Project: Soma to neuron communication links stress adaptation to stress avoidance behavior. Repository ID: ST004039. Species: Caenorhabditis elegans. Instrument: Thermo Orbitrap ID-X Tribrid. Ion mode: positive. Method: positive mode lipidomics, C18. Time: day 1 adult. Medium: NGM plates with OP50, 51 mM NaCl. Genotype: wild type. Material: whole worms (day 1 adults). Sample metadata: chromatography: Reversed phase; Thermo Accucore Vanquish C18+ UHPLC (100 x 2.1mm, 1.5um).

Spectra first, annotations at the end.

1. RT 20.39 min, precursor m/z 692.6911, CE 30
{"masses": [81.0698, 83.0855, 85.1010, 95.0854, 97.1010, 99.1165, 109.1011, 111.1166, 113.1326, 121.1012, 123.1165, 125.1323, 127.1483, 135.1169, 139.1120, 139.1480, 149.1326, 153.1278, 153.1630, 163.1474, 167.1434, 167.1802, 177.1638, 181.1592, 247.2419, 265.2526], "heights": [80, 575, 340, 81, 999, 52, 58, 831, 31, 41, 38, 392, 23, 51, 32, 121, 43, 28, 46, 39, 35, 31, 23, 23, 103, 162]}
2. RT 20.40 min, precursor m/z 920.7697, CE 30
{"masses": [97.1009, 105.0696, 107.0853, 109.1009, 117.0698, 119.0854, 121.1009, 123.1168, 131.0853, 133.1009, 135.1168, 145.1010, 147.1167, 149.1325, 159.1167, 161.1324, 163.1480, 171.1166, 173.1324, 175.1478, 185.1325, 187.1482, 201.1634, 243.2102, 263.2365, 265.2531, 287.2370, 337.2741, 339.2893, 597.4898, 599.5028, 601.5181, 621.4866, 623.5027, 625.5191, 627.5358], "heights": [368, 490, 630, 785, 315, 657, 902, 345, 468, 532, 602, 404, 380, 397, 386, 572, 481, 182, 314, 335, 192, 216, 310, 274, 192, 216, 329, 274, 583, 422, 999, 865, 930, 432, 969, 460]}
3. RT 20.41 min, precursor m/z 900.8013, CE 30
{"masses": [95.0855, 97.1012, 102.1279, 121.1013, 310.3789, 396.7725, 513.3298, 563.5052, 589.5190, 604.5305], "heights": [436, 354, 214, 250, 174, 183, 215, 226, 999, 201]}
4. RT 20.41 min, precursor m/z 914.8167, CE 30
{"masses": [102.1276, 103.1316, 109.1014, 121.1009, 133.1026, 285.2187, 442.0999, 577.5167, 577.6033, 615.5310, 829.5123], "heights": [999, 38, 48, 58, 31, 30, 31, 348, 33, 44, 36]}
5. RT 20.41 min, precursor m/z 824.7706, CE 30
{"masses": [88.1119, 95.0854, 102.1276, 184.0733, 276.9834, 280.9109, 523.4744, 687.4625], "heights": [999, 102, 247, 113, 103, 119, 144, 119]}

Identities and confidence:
1 (692.6911): Likely formula C45H86O3 ([M+NH4]+, ion C45H90NO3+).
Peaks:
81.0698: C6H9+
83.0855: C6H11+
85.1010: C6H13+
95.0854: C7H11+
97.1010: C7H13+
99.1165: C7H15+
109.1011: C8H13+
111.1166: C8H15+
121.1012: C9H13+
125.1323: C9H17+
135.1169: C10H15+
139.1480: C10H19+
149.1326: C11H17+
153.1630: C11H21+
247.2419: C18H31+
265.2526: C18H33O+
2 (920.7697): The ion is C59H102NO6+. Class: Glycerolipids.
Peaks:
97.1009: C7H13+
105.0696: C8H9+
107.0853: C8H11+
109.1009: C8H13+
117.0698: C9H9+
119.0854: C9H11+
121.1009: C9H13+
123.1168: C9H15+
131.0853: C10H11+
133.1009: C10H13+
135.1168: C10H15+
145.1010: C11H13+
147.1167: C11H15+
149.1325: C11H17+
159.1167: C12H15+
161.1324: C12H17+
163.1480: C12H19+
171.1166: C13H15+
173.1324: C13H17+
175.1478: C13H19+
185.1325: C14H17+
187.1482: C14H19+
201.1634: C15H21+
243.2102: C18H27+
263.2365: C18H31O+
287.2370: C20H31O+
337.2741: C21H37O3+
339.2893: C21H39O3+
599.5028: C39H67O4+
601.5181: C39H69O4+
621.4866: C41H65O4+
623.5027: C41H67O4+
625.5191: C41H69O4+
627.5358: C44H69NO+•
3 (900.8013): The ion is C57H106NO6+. Class: Glycerolipids.
Peaks:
95.0855: C7H11+
97.1012: C7H13+
121.1013: C9H13+
589.5190: C38H69O4+
604.5305: C38H70NO4+
4 (914.8167): The ion is C58H108NO6+. Class: Glycerolipids.
Peaks:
109.1014: C8H13+
121.1009: C9H13+
577.5167: C37H69O4+
5 (824.7706): The ion is C51H102NO6+.
Peaks:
88.1119: C5H14N+
95.0854: C7H11+
102.1276: C6H16N+
184.0733: C9H12O4+•
